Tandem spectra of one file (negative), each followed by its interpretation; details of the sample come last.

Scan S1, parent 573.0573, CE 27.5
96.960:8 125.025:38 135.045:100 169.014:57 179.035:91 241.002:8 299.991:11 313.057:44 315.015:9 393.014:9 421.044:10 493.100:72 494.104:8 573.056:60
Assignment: C22H21O16S-; most likely C22H22O16S as [M-H]-. No structure assigned.
Peak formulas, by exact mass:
  96.960 HO4S-
  125.025 C6H5O3-
  135.045 C8H7O2-
  169.014 C7H5O5-
  179.035 C9H7O4-
  241.002 C6H9O8S-
  313.057 C13H13O9-
  393.014 C13H13O12S- loss of C9H8O4
  421.044 C15H17O12S- loss of C7H4O4
  493.100 C22H21O13- loss of SO3
  573.056 precursor

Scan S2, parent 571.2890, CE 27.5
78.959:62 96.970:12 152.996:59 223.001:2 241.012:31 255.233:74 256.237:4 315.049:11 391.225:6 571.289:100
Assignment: [M-H]- of LPI 16:0, C25H49O12P (rule-based lipid annotation). The spectrum gives chain length, not branching or attachment site.
Peak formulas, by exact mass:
  78.959 O3P-
  96.970 H2O4P-
  152.996 C3H6O5P-
  241.012 C6H10O8P-
  255.233 C16H31O2-
  315.049 C9H16O10P-
  571.289 precursor

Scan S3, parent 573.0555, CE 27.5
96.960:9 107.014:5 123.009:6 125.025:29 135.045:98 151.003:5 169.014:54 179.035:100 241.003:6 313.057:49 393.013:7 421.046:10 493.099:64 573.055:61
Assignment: C22H21O16S-; most likely C22H22O16S as [M-H]-. No structure assigned.
Peak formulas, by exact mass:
  96.960 HO4S-
  125.025 C6H5O3-
  135.045 C8H7O2-
  169.014 C7H5O5-
  179.035 C9H7O4-
  241.003 C6H9O8S-
  313.057 C13H13O9-
  393.013 C13H13O12S- loss of C9H8O4
  421.046 C15H17O12S- loss of C7H4O4
  493.099 C22H21O13- loss of SO3
  573.055 precursor

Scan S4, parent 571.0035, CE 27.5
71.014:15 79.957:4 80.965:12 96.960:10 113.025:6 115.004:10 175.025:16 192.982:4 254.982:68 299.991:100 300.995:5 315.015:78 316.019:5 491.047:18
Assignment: Ion formula C21H15O17S-; adduct and structure open.
Peak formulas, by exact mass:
  71.014 C3H3O2-
  80.965 HO3S-
  96.960 HO4S-
  113.025 C5H5O3-
  115.004 C4H3O4-
  175.025 C6H7O6-
  192.982 C5H5O6S-
  254.982 C6H7O9S-
  491.047 C21H15O14- loss of SO3

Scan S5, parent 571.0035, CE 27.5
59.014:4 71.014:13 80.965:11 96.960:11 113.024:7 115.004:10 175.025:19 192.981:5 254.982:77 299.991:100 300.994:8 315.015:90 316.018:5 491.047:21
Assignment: Ion formula C21H15O17S-; adduct and structure open.
Peak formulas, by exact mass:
  59.014 C2H3O2-
  71.014 C3H3O2-
  80.965 HO3S-
  96.960 HO4S-
  113.024 C5H5O3-
  115.004 C4H3O4-
  175.025 C6H7O6-
  192.981 C5H5O6S-
  254.982 C6H7O9S-
  491.047 C21H15O14- loss of SO3

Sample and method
Source given for the study: Syzygium hancei
Instrument: Q Exactive
Title: Reference metabolome of Syzygium hancei, several tissues, redundant spectra removed
